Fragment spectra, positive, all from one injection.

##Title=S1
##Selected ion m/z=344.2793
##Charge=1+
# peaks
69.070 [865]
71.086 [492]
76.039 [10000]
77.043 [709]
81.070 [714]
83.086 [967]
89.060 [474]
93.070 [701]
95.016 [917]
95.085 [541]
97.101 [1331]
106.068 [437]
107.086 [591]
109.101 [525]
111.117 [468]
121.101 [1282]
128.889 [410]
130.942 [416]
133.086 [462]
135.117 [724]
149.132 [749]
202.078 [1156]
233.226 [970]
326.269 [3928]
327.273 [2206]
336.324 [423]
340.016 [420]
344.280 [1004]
Composition C19H38NO4+; not identified further. Likely class: Carboxylic acids and derivatives. Observed at 24.8 min. Energy setting: 25.
Fragment ions: 69.070 C5H9+; 71.086 C5H11+; 76.039 C2H6NO2+; 81.070 C6H9+; 83.086 C6H11+; 93.070 C7H9+; 95.085 C7H11+; 97.101 C7H13+; 107.086 C8H11+; 109.101 C8H13+; 111.117 C8H15+; 121.101 C9H13+; 135.117 C10H15+; 149.132 C11H17+ (loss of C8H21NO4); 233.226 C17H29+ (loss of C2H9NO4); 326.269 C19H36NO3+ (loss of H2O); 344.280 C19H38NO4+ precursor

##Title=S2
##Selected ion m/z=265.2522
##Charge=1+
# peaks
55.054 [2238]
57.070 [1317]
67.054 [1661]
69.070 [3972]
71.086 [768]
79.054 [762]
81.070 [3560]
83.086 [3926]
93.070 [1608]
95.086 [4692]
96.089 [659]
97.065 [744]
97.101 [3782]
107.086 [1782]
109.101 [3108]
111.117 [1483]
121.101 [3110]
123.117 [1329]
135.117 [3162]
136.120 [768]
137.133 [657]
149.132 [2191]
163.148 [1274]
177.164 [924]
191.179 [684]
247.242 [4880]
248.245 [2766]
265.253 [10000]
Composition C18H33O+; not identified further. Likely class: Fatty Acyls. Observed at 24.8 min. Energy setting: 25.
Fragment ions: 55.054 C4H7+; 57.070 C4H9+; 67.054 C5H7+ (loss of C13H26O); 69.070 C5H9+ (loss of C13H24O); 71.086 C5H11+ (loss of C13H22O); 79.054 C6H7+ (loss of C12H26O); 81.070 C6H9+ (loss of C12H24O); 83.086 C6H11+ (loss of C12H22O); 93.070 C7H9+ (loss of C11H24O); 95.086 C7H11+ (loss of C11H22O); 97.065 C6H9O+ (loss of C12H24); 97.101 C7H13+ (loss of C11H20O); 107.086 C8H11+ (loss of C10H22O); 109.101 C8H13+ (loss of C10H20O); 111.117 C8H15+ (loss of C10H18O); 121.101 C9H13+ (loss of C9H20O); 123.117 C9H15+ (loss of C9H18O); 135.117 C10H15+ (loss of C8H18O); 137.133 C10H17+ (loss of C8H16O); 149.132 C11H17+ (loss of C7H16O); 163.148 C12H19+ (loss of C6H14O); 177.164 C13H21+ (loss of C5H12O); 191.179 C14H23+ (loss of C4H10O); 247.242 C18H31+ (loss of H2O); 265.253 C18H33O+ precursor

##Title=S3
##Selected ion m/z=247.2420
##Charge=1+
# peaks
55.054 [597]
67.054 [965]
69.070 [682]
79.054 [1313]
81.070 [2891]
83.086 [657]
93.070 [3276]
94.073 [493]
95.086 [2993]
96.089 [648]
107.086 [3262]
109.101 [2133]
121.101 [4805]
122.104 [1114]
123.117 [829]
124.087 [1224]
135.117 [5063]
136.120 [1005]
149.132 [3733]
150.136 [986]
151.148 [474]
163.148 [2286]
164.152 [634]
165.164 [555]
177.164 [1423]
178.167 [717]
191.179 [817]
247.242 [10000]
Composition C18H31+; not identified further. Observed at 24.9 min. Energy setting: 25.
Fragment ions: 55.054 C4H7+ (loss of C14H24); 67.054 C5H7+ (loss of C13H24); 69.070 C5H9+ (loss of C13H22); 79.054 C6H7+ (loss of C12H24); 81.070 C6H9+ (loss of C12H22); 83.086 C6H11+ (loss of C12H20); 93.070 C7H9+ (loss of C11H22); 95.086 C7H11+ (loss of C11H20); 107.086 C8H11+ (loss of C10H20); 109.101 C8H13+ (loss of C10H18); 121.101 C9H13+ (loss of C9H18); 123.117 C9H15+ (loss of C9H16); 135.117 C10H15+ (loss of C8H16); 149.132 C11H17+ (loss of C7H14); 151.148 C11H19+ (loss of C7H12); 163.148 C12H19+ (loss of C6H12); 165.164 C12H21+ (loss of C6H10); 177.164 C13H21+ (loss of C5H10); 191.179 C14H23+ (loss of C4H8); 247.242 C18H31+ precursor

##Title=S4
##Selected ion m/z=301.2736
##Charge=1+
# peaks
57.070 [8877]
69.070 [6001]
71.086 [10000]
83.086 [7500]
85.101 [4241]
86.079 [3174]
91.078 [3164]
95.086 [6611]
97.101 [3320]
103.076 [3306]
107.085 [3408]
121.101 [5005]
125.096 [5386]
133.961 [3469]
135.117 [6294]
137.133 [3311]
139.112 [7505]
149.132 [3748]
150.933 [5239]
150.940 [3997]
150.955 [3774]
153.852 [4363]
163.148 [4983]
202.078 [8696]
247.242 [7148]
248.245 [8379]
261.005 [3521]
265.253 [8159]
Ion C18H37O3+, likely [M+H]+ of C18H36O3; structure open. Likely class: Fatty Acyls. Observed at 24.9 min. Energy setting: 25.
Fragment ions: 57.070 C4H9+; 69.070 C5H9+; 71.086 C5H11+; 83.086 C6H11+; 85.101 C6H13+; 95.086 C7H11+; 97.101 C7H13+; 103.076 C5H11O2+ (loss of C13H26O); 107.085 C8H11+ (loss of C10H26O3); 121.101 C9H13+ (loss of C9H24O3); 125.096 C8H13O+ (loss of C10H24O2); 135.117 C10H15+ (loss of C8H22O3); 137.133 C10H17+ (loss of C8H20O3); 139.112 C9H15O+ (loss of C9H22O2); 149.132 C11H17+ (loss of C7H20O3); 163.148 C12H19+ (loss of C6H18O3); 247.242 C18H31+ (loss of 3 H2O); 265.253 C18H33O+ (loss of 2 H2O)
Candidates for C18H36O3 [M+H]+, with the chance of each: 18-hydroxyoctadecanoic acid, O=C(O)CCCCCCCCCCCCCCCCCO, p=25%; 9-hydroxy-octadecanoate, CCCCCCCCCC(O)CCCCCCCC(=O)O, p=9%; 8-hydroxyoctadecanoic acid, CCCCCCCCCCC(O)CCCCCCC(=O)O, p=5%; 10(S)-Hydroxyoctadecanoic acid, CCCCCCCCC(O)CCCCCCCCC(=O)O, p=4%; other, p=57%

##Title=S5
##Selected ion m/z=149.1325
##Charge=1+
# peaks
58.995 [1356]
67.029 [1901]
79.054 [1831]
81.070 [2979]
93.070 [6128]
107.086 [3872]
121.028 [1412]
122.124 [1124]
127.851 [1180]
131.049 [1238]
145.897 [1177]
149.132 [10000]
Composition C11H17+; not identified further. Possibly formed in the source. Observed at 25.0 min. Energy setting: 25.
Fragment ions: 79.054 C6H7+ (loss of C5H10); 81.070 C6H9+ (loss of C5H8); 93.070 C7H9+ (loss of C4H8); 107.086 C8H11+ (loss of C3H6); 149.132 C11H17+ precursor

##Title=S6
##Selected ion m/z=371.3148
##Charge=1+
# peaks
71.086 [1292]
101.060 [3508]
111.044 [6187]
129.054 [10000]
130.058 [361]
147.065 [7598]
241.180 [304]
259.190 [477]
[M+H]+ of Di(2-ethylhexyl) adipate (C22H42O4); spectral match. CCCCC(CC)COC(=O)CCCCC(=O)OCC(CC)CCCC. Compound class: Fatty Acyls. Observed at 25.0 min. Energy setting: 25.
Fragment ions: 71.086 C5H11+; 101.060 C5H9O2+; 111.044 C6H7O2+; 129.054 C6H9O3+; 147.065 C6H11O4+; 241.180 C14H25O3+ from *C(=O)CCCCC(=O)OCC(CC)CCCC; 259.190 C14H27O4+ from *OC(=O)CCCCC(=O)OCC(CC)CCCC

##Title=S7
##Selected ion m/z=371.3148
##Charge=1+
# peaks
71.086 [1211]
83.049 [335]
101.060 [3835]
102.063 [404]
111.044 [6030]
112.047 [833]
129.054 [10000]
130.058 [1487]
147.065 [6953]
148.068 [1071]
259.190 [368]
[M+H]+, C22H42O4, CCCCC(CC)COC(=O)CCCCC(=O)OCC(CC)CCCC, Di(2-ethylhexyl) adipate [level 2] A positional isomer or stereoisomer could give the same spectrum. Class: Lipids and lipid-like molecules / Fatty Acyls. Observed at 25.0 min. Energy setting: 25.
Fragment ions: 71.086 C5H11+; 83.049 C5H7O+; 101.060 C5H9O2+; 111.044 C6H7O2+; 129.054 C6H9O3+; 147.065 C6H11O4+; 259.190 C14H27O4+ from *OC(=O)CCCCC(=O)OCC(CC)CCCC

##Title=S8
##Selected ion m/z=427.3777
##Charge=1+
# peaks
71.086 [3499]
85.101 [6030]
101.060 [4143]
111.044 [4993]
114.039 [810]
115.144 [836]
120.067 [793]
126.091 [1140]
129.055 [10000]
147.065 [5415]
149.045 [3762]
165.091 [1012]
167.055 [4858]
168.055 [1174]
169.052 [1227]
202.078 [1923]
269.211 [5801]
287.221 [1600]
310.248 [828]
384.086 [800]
Ion C26H51O4+, likely [M+H]+ of C26H50O4; structure open. Observed at 25.0 min. Energy setting: 25.
Fragment ions: 71.086 C5H11+; 85.101 C6H13+; 101.060 C5H9O2+; 111.044 C6H7O2+; 129.055 C6H9O3+; 147.065 C6H11O4+; 165.091 C10H13O2+; 269.211 C16H29O3+ (loss of C10H22O); 287.221 C16H31O4+ (loss of C10H20)
Candidates for C26H50O4 [M+H]+, with the chance of each: bis(8-methylnonyl) hexanedioate, CC(C)CCCCCCCOC(=O)CCCCC(=O)OCCCCCCCC(C)C, p=13%; didecyl hexanedioate, CCCCCCCCCCOC(=O)CCCCC(=O)OCCCCCCCCCC, p=5%; CC(C)CCCC(C)CCOC(=O)CCCCC(=O)OCCC(C)CCCC(C)C (in silico), p=4%; bis(5-methyl-2-propan-2-ylhexyl) hexanedioate, CC(C)CCC(COC(=O)CCCCC(=O)OCC(CCC(C)C)C(C)C)C(C)C, p=4%; bis(2-ethyloctyl) hexanedioate, CCCCCCC(CC)COC(=O)CCCCC(=O)OCC(CC)CCCCCC, p=4%; other, p=70%

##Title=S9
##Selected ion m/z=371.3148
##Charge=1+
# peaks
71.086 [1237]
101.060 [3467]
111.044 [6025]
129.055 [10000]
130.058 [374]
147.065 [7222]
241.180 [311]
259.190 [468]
[M+H]+, C22H42O4, CCCCC(CC)COC(=O)CCCCC(=O)OCC(CC)CCCC, Di(2-ethylhexyl) adipate [level 2]. Class: Fatty Acyls. Observed at 25.2 min. Energy setting: 25.
Fragment ions: 71.086 C5H11+; 101.060 C5H9O2+; 111.044 C6H7O2+; 129.055 C6H9O3+; 147.065 C6H11O4+; 241.180 C14H25O3+ from *C(=O)CCCCC(=O)OCC(CC)CCCC; 259.190 C14H27O4+ from *OC(=O)CCCCC(=O)OCC(CC)CCCC

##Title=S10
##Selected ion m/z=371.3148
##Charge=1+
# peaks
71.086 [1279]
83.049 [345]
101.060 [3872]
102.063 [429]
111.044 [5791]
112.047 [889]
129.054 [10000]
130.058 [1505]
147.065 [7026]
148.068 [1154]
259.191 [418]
Putatively Di(2-ethylhexyl) adipate (C22H42O4, [M+H]+): CCCCC(CC)COC(=O)CCCCC(=O)OCC(CC)CCCC. Class: Lipids and lipid-like molecules / Fatty Acyls. Observed at 25.2 min. Energy setting: 25.
Fragment ions: 71.086 C5H11+; 83.049 C5H7O+; 101.060 C5H9O2+; 111.044 C6H7O2+; 129.054 C6H9O3+; 147.065 C6H11O4+; 259.191 C14H27O4+ from *OC(=O)CCCCC(=O)OCC(CC)CCCC

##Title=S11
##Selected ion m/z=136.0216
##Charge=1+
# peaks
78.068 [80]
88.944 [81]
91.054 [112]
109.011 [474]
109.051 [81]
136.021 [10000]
Composition C7H6NS+; not identified further. Observed at 25.2 min. Energy setting: 25.
Fragment ions: 109.011 C6H5S+ (loss of HCN); 136.021 C7H6NS+ precursor

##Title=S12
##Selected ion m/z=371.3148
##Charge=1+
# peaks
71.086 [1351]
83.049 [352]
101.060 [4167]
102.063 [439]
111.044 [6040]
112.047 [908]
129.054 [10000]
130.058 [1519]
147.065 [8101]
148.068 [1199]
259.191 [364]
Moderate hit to Di(2-ethylhexyl) adipate, CCCCC(CC)COC(=O)CCCCC(=O)OCC(CC)CCCC; C22H42O4 as [M+H]+. The formula is firmer than the structure. Observed at 25.3 min. Energy setting: 25.
Fragment ions: 71.086 C5H11+; 83.049 C5H7O+; 101.060 C5H9O2+; 111.044 C6H7O2+; 129.054 C6H9O3+; 147.065 C6H11O4+; 259.191 C14H27O4+ (loss of C8H16)

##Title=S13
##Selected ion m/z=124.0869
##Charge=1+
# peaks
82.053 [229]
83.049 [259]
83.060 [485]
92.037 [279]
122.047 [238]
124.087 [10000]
Composition C6H10N3+; not identified further. Observed at 25.3 min. Energy setting: 25.
Fragment ions: 83.060 C4H7N2+ (loss of C2H3N); 92.037 C5H4N2+•; 124.087 C6H10N3+ precursor

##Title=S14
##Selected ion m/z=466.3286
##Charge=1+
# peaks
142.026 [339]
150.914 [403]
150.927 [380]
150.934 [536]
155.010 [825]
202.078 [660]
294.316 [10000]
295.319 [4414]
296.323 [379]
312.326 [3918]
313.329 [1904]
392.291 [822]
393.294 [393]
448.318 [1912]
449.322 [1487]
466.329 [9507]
Ion C23H49NO6P+, likely [M+H]+ of C23H48NO6P; structure open. Likely class: Glycerophospholipids. Observed at 25.4 min. Energy setting: 25.
Fragment ions: 155.010 C3H8O5P+; 294.316 C20H40N+ (loss of C3H9O6P); 312.326 C20H42NO+ (loss of C3H7O5P); 392.291 C20H43NO4P+ (loss of C3H6O2); 448.318 C23H47NO5P+ (loss of H2O); 466.329 C23H49NO6P+ precursor
Candidates for C23H48NO6P [M+H]+, with the chance of each: CCCCCCCCC=CCCCCCCCCNCCOP(=O)(O)OCC(O)CO (in silico), p=9%; other, p=91%

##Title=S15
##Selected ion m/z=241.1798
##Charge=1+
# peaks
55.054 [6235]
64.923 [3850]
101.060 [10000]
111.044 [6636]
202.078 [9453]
Composition C14H25O3+; not identified further. Observed at 25.5 min. Energy setting: 25.
Fragment ions: 55.054 C4H7+ (loss of C10H18O3); 101.060 C5H9O2+ (loss of C9H16O); 111.044 C6H7O2+ (loss of C8H18O)
Candidates for C14H26O4 [M+H-H2O]+, with the chance of each: dibutyladipate, CCCCOC(=O)CCCCC(=O)OCCCC, p=30%; other, p=70%

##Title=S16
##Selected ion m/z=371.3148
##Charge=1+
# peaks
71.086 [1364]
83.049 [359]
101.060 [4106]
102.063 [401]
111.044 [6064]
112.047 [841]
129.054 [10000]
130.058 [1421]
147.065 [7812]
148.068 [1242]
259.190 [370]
Di(2-ethylhexyl) adipate, C22H42O4, [M+H]+, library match (level 2). SMILES CCCCC(CC)COC(=O)CCCCC(=O)OCC(CC)CCCC. Compound class: Lipids and lipid-like molecules > Fatty Acyls. Observed at 25.6 min. Energy setting: 25.
Fragment ions: 71.086 C5H11+; 83.049 C5H7O+; 101.060 C5H9O2+; 111.044 C6H7O2+; 129.054 C6H9O3+; 147.065 C6H11O4+; 259.190 C14H27O4+ from *OC(=O)CCCCC(=O)OCC(CC)CCCC

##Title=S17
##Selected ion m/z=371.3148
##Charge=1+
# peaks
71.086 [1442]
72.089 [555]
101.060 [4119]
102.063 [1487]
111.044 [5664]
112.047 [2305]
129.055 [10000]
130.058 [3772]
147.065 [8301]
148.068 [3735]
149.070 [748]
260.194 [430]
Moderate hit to Di(2-ethylhexyl) adipate, CCCCC(CC)COC(=O)CCCCC(=O)OCC(CC)CCCC; C22H42O4 as [M+H]+. The formula is firmer than the structure. Observed at 25.6 min. Energy setting: 25.
Fragment ions: 71.086 C5H11+; 101.060 C5H9O2+; 111.044 C6H7O2+; 129.055 C6H9O3+; 147.065 C6H11O4+

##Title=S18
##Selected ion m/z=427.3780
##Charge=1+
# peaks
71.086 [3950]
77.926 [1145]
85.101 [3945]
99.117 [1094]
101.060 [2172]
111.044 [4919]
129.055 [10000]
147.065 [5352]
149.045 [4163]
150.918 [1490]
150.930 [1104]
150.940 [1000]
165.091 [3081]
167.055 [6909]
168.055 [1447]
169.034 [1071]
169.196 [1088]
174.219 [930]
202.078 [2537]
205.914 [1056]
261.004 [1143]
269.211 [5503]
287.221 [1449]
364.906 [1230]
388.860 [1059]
Ion C26H51O4+, likely [M+H]+ of C26H50O4; structure open. Observed at 25.6 min. Energy setting: 25.
Fragment ions: 71.086 C5H11+; 85.101 C6H13+; 99.117 C7H15+; 101.060 C5H9O2+; 111.044 C6H7O2+; 129.055 C6H9O3+; 147.065 C6H11O4+; 165.091 C10H13O2+; 269.211 C16H29O3+ (loss of C10H22O); 287.221 C16H31O4+ (loss of C10H20)
Candidates for C26H50O4 [M+H]+, with the chance of each: bis(8-methylnonyl) hexanedioate, CC(C)CCCCCCCOC(=O)CCCCC(=O)OCCCCCCCC(C)C, p=13%; didecyl hexanedioate, CCCCCCCCCCOC(=O)CCCCC(=O)OCCCCCCCCCC, p=5%; CC(C)CCCC(C)CCOC(=O)CCCCC(=O)OCCC(C)CCCC(C)C (in silico), p=4%; bis(5-methyl-2-propan-2-ylhexyl) hexanedioate, CC(C)CCC(COC(=O)CCCCC(=O)OCC(CCC(C)C)C(C)C)C(C)C, p=4%; bis(2-ethyloctyl) hexanedioate, CCCCCCC(CC)COC(=O)CCCCC(=O)OCC(CC)CCCCCC, p=4%; other, p=70%

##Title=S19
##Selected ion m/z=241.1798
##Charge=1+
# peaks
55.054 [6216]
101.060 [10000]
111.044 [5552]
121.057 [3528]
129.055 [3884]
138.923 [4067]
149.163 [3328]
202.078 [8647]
Composition C14H25O3+; not identified further. Observed at 25.6 min. Energy setting: 25.
Fragment ions: 55.054 C4H7+ (loss of C10H18O3); 101.060 C5H9O2+ (loss of C9H16O); 111.044 C6H7O2+ (loss of C8H18O); 129.055 C6H9O3+ (loss of C8H16)
Candidates for C14H26O4 [M+H-H2O]+, with the chance of each: dibutyladipate, CCCCOC(=O)CCCCC(=O)OCCCC, p=30%; other, p=70%

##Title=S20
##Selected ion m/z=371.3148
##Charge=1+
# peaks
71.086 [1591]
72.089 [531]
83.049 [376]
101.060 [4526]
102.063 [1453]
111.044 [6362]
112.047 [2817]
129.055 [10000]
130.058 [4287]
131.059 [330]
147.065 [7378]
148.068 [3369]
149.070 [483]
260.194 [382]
C22H42O4, [M+H]+: Di(2-ethylhexyl) adipate or an isomer (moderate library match). CCCCC(CC)COC(=O)CCCCC(=O)OCC(CC)CCCC. (Lipids and lipid-like molecules > Fatty Acyls). Observed at 25.8 min. Energy setting: 25.
Fragment ions: 71.086 C5H11+; 83.049 C5H7O+; 101.060 C5H9O2+; 111.044 C6H7O2+; 129.055 C6H9O3+; 147.065 C6H11O4+

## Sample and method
Source: Homo sapiens
Acquired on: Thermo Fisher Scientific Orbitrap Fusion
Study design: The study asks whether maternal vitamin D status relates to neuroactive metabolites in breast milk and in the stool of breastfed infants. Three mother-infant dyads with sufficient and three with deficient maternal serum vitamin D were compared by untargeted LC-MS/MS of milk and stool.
Material: infant stool
Clinical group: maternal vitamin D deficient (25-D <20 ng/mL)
Extract: methanol
Run details: sample source: Infant Stool MS Ionization; chromatography: Reversed phase; Phenomenex Luna C18 (100 mm x 1 mm, 3-micron, 100 angstrom Pore)
Project: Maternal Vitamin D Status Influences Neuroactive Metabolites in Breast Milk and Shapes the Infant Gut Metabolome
